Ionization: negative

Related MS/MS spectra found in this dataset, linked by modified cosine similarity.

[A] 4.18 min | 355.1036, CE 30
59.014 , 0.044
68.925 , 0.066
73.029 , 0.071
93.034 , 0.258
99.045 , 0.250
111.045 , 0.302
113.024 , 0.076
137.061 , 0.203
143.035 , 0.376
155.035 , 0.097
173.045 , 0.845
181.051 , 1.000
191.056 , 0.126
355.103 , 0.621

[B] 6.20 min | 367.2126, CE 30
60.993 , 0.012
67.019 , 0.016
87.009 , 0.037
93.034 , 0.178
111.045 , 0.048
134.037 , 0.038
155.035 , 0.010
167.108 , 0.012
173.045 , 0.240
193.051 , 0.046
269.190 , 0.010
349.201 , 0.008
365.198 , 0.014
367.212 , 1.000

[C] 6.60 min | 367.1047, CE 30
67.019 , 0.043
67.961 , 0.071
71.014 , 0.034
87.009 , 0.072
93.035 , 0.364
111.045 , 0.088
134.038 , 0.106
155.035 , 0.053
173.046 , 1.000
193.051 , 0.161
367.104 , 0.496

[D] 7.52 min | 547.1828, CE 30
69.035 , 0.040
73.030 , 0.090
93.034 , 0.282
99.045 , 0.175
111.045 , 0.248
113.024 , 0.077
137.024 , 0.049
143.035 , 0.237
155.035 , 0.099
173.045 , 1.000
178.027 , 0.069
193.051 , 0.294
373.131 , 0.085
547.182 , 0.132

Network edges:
C to D: +180.078, +C10H12O3
A to C: +12.001, +C
B to D: +179.970, +C7O6

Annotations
C: 3-O-Feruloylquinic acid, COc1cc(C=CC(=O)OC2CC(O)(C(=O)O)CC(O)C2O)ccc1O or a close isomer (C17H20O9, [M-H]-). Likely class: Organooxygen compounds.
D: C27H31O12-; most likely C27H32O12 as [M-H]-. No structure assigned.
A: Composition C16H19O9-; not identified further. Likely class: Organooxygen compounds.
B: C20H31O6-; most likely C20H32O6 as [M-H]-. No structure assigned.
